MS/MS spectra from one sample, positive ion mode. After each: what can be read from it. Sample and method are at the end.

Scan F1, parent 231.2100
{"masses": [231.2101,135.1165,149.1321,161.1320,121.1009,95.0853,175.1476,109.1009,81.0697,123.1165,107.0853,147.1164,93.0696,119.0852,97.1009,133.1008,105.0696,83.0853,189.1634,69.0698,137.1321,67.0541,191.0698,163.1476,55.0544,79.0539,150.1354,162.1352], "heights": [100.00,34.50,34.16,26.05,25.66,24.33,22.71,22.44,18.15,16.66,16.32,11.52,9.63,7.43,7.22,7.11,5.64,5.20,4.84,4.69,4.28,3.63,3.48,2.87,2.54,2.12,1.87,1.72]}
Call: The ion is C17H27+. (p = 1.00). tR 9.2 min.
Peak assignments: 55.0544 C4H7+ | 67.0541 C5H7+ | 69.0698 C5H9+ | 79.0539 C6H7+ | 81.0697 C6H9+ | 83.0853 C6H11+ | 93.0696 C7H9+ | 95.0853 C7H11+ | 97.1009 C7H13+ | 105.0696 C8H9+ | 107.0853 C8H11+ | 109.1009 C8H13+ | 119.0852 C9H11+ | 133.1008 C10H13+ (C7H14 lost) | 135.1165 C10H15+ (C7H12 lost) | 137.1321 C10H17+ (C7H10 lost) | 147.1164 C11H15+ (C6H12 lost) | 149.1321 C11H17+ (C6H10 lost) | 161.1320 C12H17+ (C5H10 lost) | 163.1476 C12H19+ (C5H8 lost) | 175.1476 C13H19+ (C4H8 lost) | 189.1634 C14H21+ (C3H6 lost) | 231.2101 precursor

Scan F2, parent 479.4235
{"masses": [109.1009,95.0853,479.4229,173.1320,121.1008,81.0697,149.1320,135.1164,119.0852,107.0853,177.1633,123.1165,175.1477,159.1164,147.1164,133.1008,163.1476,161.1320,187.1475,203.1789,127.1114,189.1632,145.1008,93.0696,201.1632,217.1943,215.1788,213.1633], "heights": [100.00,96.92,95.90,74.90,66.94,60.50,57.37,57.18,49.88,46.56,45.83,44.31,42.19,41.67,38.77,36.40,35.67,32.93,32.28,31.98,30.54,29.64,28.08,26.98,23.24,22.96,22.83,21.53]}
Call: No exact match. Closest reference: Protopanaxadiol, CC(C)=CCCC(C)(O)C1CCC2(C)C1C(O)CC1C3(C)CCC(O)C(C)(C)C3CCC12C ([M+H-2H2O]+ 425.3778), shifted by +54.0470 (+C4H6). (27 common, 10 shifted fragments) That gives C34H55O+. The formula is firmer than the structure. tR 9.2 min.
Peak assignments: 81.0697 C6H9+ | 93.0696 C7H9+ | 95.0853 C7H11+ | 107.0853 C8H11+ | 109.1009 C8H13+ | 119.0852 C9H11+ | 133.1008 C10H13+ | 135.1164 C10H15+ | 145.1008 C11H13+ | 147.1164 C11H15+ | 149.1320 C11H17+ | 159.1164 C12H15+ | 161.1320 C12H17+ | 163.1476 C12H19+ | 173.1320 C13H17+ | 175.1477 C13H19+ | 177.1633 C13H21+ | 187.1475 C14H19+ | 189.1632 C14H21+ | 201.1632 C15H21+ | 203.1789 C15H23+ | 213.1633 C16H21+ | 215.1788 C16H23+ | 217.1943 C16H25+ | 479.4229 precursor

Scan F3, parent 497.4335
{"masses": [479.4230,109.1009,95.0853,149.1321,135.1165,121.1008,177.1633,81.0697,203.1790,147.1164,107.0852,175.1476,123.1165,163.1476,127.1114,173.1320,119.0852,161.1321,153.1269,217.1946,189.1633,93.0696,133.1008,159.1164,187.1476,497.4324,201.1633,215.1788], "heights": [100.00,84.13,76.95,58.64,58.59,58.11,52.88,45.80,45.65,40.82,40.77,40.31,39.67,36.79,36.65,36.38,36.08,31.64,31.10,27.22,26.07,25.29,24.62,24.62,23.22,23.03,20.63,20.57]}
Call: The ion is C34H57O2+. (p = 1.00). tR 9.2 min.
Peak assignments: 81.0697 C6H9+ | 93.0696 C7H9+ | 95.0853 C7H11+ | 107.0852 C8H11+ | 109.1009 C8H13+ | 119.0852 C9H11+ | 127.1114 C8H15O+ | 133.1008 C10H13+ | 135.1165 C10H15+ | 147.1164 C11H15+ | 149.1321 C11H17+ | 153.1269 C10H17O+ | 159.1164 C12H15+ | 161.1321 C12H17+ | 163.1476 C12H19+ | 173.1320 C13H17+ | 175.1476 C13H19+ | 177.1633 C13H21+ | 187.1476 C14H19+ | 189.1633 C14H21+ | 201.1633 C15H21+ | 203.1790 C15H23+ | 215.1788 C16H23+ | 217.1946 C16H25+ | 479.4230 C34H55O+ (H2O lost) | 497.4324 precursor

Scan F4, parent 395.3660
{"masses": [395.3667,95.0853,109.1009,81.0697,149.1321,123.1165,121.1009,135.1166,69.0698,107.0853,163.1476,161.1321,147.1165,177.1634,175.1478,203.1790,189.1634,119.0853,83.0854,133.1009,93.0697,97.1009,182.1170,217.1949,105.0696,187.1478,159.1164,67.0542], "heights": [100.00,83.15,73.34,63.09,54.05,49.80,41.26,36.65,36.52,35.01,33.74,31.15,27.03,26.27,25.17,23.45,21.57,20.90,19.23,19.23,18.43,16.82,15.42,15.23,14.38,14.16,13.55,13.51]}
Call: The ion is C29H47+. Likely class: Steroids and steroid derivatives. (p = 0.99). tR 9.2 min.
Peak assignments: 67.0542 C5H7+ | 69.0698 C5H9+ | 81.0697 C6H9+ | 83.0854 C6H11+ | 93.0697 C7H9+ | 95.0853 C7H11+ | 97.1009 C7H13+ | 105.0696 C8H9+ | 107.0853 C8H11+ | 109.1009 C8H13+ | 119.0853 C9H11+ | 133.1009 C10H13+ | 135.1166 C10H15+ | 147.1165 C11H15+ | 149.1321 C11H17+ | 159.1164 C12H15+ | 161.1321 C12H17+ | 163.1476 C12H19+ | 175.1478 C13H19+ | 177.1634 C13H21+ | 187.1478 C14H19+ | 189.1634 C14H21+ | 203.1790 C15H23+ | 217.1949 C16H25+ | 395.3667 precursor

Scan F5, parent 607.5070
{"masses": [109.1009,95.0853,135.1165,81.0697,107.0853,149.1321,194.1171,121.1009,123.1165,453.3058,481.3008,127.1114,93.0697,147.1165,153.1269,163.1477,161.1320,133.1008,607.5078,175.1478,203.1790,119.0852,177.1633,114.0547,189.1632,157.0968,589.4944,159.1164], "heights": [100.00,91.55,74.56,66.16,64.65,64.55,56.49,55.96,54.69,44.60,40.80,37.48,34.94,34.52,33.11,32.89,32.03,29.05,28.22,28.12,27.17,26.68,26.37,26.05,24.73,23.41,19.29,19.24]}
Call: C41H67O3+ fits the precursor and fragments; [M+H]+ of C41H66O3. Structure not assigned. tR 9.3 min.
Peak assignments: 81.0697 C6H9+ | 93.0697 C7H9+ | 95.0853 C7H11+ | 107.0853 C8H11+ | 109.1009 C8H13+ | 119.0852 C9H11+ | 127.1114 C8H15O+ | 133.1008 C10H13+ | 135.1165 C10H15+ | 147.1165 C11H15+ | 149.1321 C11H17+ | 153.1269 C10H17O+ | 159.1164 C12H15+ | 161.1320 C12H17+ | 163.1477 C12H19+ | 175.1478 C13H19+ | 177.1633 C13H21+ | 189.1632 C14H21+ | 203.1790 C15H23+ | 589.4944 C41H65O2+ (H2O lost) | 607.5078 precursor

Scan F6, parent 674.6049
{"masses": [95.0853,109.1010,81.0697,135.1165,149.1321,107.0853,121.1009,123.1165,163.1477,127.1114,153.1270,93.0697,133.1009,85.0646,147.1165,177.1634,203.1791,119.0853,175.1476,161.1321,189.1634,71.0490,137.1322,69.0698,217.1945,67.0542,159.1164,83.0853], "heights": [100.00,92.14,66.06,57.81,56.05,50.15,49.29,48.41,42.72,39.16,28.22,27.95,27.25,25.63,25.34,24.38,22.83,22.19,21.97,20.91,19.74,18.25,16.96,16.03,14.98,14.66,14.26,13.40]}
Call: C43H80NO4+ fits the precursor and fragments; [M+NH4]+ of C43H76O4. Structure not assigned. tR 9.6 min.
Peak assignments: 67.0542 C5H7+ | 69.0698 C5H9+ | 71.0490 C4H7O+ | 81.0697 C6H9+ | 83.0853 C6H11+ | 85.0646 C5H9O+ | 93.0697 C7H9+ | 95.0853 C7H11+ | 107.0853 C8H11+ | 109.1010 C8H13+ | 119.0853 C9H11+ | 127.1114 C8H15O+ | 133.1009 C10H13+ | 135.1165 C10H15+ | 137.1322 C10H17+ | 147.1165 C11H15+ | 149.1321 C11H17+ | 153.1270 C10H17O+ | 159.1164 C12H15+ | 161.1321 C12H17+ | 163.1477 C12H19+ | 175.1476 C13H19+ | 177.1634 C13H21+ | 189.1634 C14H21+ | 203.1791 C15H23+ | 217.1945 C16H25+

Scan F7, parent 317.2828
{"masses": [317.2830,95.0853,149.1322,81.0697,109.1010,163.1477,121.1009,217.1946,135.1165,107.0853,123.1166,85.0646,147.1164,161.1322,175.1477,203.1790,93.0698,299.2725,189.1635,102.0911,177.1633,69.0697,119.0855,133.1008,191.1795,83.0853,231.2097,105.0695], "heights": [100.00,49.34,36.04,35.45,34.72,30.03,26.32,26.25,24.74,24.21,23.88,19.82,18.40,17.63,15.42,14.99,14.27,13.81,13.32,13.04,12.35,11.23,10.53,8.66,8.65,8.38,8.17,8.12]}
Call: The ion is C22H37O+. (p = 0.99). tR 9.6 min.
Peak assignments: 69.0697 C5H9+ | 81.0697 C6H9+ | 83.0853 C6H11+ | 85.0646 C5H9O+ | 93.0698 C7H9+ | 95.0853 C7H11+ | 105.0695 C8H9+ | 107.0853 C8H11+ | 109.1010 C8H13+ | 119.0855 C9H11+ | 133.1008 C10H13+ | 135.1165 C10H15+ | 147.1164 C11H15+ | 149.1322 C11H17+ | 161.1322 C12H17+ | 163.1477 C12H19+ | 175.1477 C13H19+ | 177.1633 C13H21+ | 189.1635 C14H21+ | 191.1795 C14H23+ | 203.1790 C15H23+ | 217.1946 C16H25+ | 231.2097 C17H27+ (C5H10O lost) | 299.2725 C22H35+ (H2O lost) | 317.2830 precursor

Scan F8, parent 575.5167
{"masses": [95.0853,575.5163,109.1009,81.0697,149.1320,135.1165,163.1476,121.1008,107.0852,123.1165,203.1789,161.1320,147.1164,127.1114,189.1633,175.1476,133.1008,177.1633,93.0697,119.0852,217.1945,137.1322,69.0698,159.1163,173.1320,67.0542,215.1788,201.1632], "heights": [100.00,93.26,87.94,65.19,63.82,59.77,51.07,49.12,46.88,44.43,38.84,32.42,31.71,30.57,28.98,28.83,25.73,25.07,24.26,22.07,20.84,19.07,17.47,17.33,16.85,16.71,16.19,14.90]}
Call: Tentative composition C41H67O+. (p = 0.63). tR 9.6 min.
Peak assignments: 67.0542 C5H7+ | 69.0698 C5H9+ | 81.0697 C6H9+ | 93.0697 C7H9+ | 95.0853 C7H11+ | 107.0852 C8H11+ | 109.1009 C8H13+ | 119.0852 C9H11+ | 127.1114 C8H15O+ | 133.1008 C10H13+ | 135.1165 C10H15+ | 137.1322 C10H17+ | 147.1164 C11H15+ | 149.1320 C11H17+ | 159.1163 C12H15+ | 161.1320 C12H17+ | 163.1476 C12H19+ | 173.1320 C13H17+ | 175.1476 C13H19+ | 177.1633 C13H21+ | 189.1633 C14H21+ | 201.1632 C15H21+ | 203.1789 C15H23+ | 215.1788 C16H23+ | 217.1945 C16H25+ | 575.5163 precursor

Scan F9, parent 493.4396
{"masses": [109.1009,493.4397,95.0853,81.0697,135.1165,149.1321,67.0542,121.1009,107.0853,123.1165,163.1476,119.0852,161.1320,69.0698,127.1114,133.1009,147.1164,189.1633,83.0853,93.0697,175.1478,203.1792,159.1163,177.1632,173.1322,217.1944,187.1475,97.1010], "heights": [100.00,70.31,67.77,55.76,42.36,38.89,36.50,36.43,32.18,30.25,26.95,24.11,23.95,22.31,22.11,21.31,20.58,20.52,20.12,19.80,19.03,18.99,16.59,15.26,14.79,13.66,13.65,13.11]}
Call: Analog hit: Protopanaxadiol | CC(C)=CCCC(C)(O)C1CCC2(C)C1C(O)CC1C3(C)CCC(O)C(C)(C)C3CCC12C | [M+H-2H2O]+ | delta +68.0626 | +C5H8. 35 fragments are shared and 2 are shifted. That gives C35H57O+. The scaffold is a hypothesis. tR 9.6 min.
Peak assignments: 67.0542 C5H7+ | 69.0698 C5H9+ | 81.0697 C6H9+ | 83.0853 C6H11+ | 93.0697 C7H9+ | 95.0853 C7H11+ | 97.1010 C7H13+ | 107.0853 C8H11+ | 109.1009 C8H13+ | 119.0852 C9H11+ | 133.1009 C10H13+ | 135.1165 C10H15+ | 147.1164 C11H15+ | 149.1321 C11H17+ | 159.1163 C12H15+ | 161.1320 C12H17+ | 163.1476 C12H19+ | 173.1322 C13H17+ | 175.1478 C13H19+ | 177.1632 C13H21+ | 187.1475 C14H19+ | 189.1633 C14H21+ | 203.1792 C15H23+ | 217.1944 C16H25+ | 493.4397 precursor

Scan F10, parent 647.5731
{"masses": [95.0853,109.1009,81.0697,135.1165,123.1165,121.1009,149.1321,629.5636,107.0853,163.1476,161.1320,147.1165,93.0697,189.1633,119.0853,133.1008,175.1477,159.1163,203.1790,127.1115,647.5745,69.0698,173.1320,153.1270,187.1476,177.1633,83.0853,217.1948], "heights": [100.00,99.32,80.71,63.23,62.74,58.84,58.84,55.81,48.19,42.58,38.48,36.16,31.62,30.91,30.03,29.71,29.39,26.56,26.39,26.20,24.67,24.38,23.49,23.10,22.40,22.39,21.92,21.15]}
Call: The ion is best explained as C45H75O2+. tR 10.1 min.
Peak assignments: 69.0698 C5H9+ | 81.0697 C6H9+ | 83.0853 C6H11+ | 93.0697 C7H9+ | 95.0853 C7H11+ | 107.0853 C8H11+ | 109.1009 C8H13+ | 119.0853 C9H11+ | 127.1115 C8H15O+ | 133.1008 C10H13+ | 135.1165 C10H15+ | 147.1165 C11H15+ | 149.1321 C11H17+ | 153.1270 C10H17O+ | 159.1163 C12H15+ | 161.1320 C12H17+ | 163.1476 C12H19+ | 173.1320 C13H17+ | 175.1477 C13H19+ | 177.1633 C13H21+ | 187.1476 C14H19+ | 189.1633 C14H21+ | 203.1790 C15H23+ | 217.1948 C16H25+ | 629.5636 C45H73O+ (H2O lost) | 647.5745 precursor

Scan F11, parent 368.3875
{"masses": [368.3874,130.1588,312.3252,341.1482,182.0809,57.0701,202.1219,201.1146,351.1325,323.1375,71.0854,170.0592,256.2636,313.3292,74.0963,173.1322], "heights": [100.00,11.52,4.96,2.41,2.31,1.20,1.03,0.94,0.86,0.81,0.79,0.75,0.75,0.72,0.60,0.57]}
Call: Ion C24H50NO+, likely [M+H]+ of C24H49NO; structure open. Likely class: Fatty Acyls. (p = 0.95). tR 10.2 min.
Structure candidates for C24H49NO [M+H]+, most likely first: N,N-dibutylhexadecanamide, CCCCCCCCCCCCCCCC(=O)N(CCCC)CCCC: 50% | other: 50%
Peak assignments: 57.0701 C4H9+ | 71.0854 C5H11+ | 74.0963 C4H12N+ | 130.1588 C8H20N+ | 256.2636 C16H34NO+ | 312.3252 C20H42NO+ (C4H8 lost) | 368.3874 precursor

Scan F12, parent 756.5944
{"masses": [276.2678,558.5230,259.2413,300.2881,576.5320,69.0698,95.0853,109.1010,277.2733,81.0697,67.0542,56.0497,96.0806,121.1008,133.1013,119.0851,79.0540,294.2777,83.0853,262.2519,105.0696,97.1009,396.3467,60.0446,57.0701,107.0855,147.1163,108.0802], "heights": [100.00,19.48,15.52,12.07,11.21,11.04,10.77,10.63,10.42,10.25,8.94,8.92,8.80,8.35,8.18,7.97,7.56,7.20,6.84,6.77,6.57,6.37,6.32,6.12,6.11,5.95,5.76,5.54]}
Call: Ion C43H82NO9+, likely [M+H]+ of C43H81NO9; structure open. Likely class: Sphingolipids. (p = 0.96). tR 10.2 min.
Peak assignments: 56.0497 C3H6N+ | 57.0701 C4H9+ | 60.0446 C2H6NO+ | 67.0542 C5H7+ | 69.0698 C5H9+ | 79.0540 C6H7+ | 81.0697 C6H9+ | 83.0853 C6H11+ | 95.0853 C7H11+ | 96.0806 C6H10N+ | 97.1009 C7H13+ | 105.0696 C8H9+ | 107.0855 C8H11+ | 108.0802 C7H10N+ | 109.1010 C8H13+ | 119.0851 C9H11+ | 133.1013 C10H13+ | 147.1163 C11H15+ | 259.2413 C19H31+ | 262.2519 C18H32N+ | 276.2678 C19H34N+ | 294.2777 C19H36NO+ | 300.2881 C18H38NO2+ | 396.3467 C24H46NO3+ | 558.5230 C37H68NO2+ | 576.5320 C37H70NO3+

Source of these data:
Organism or sample type: Alternaria
Mass spectrometer: Q Exactive
Study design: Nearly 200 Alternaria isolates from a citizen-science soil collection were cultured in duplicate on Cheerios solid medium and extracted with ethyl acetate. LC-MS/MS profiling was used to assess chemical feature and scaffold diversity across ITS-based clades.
Material: fungal culture extract
Time: 3 weeks
Extract: ethyl acetate
Method: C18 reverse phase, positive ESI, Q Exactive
Study: Chemical and Genetic Fungal Diversity
Accession: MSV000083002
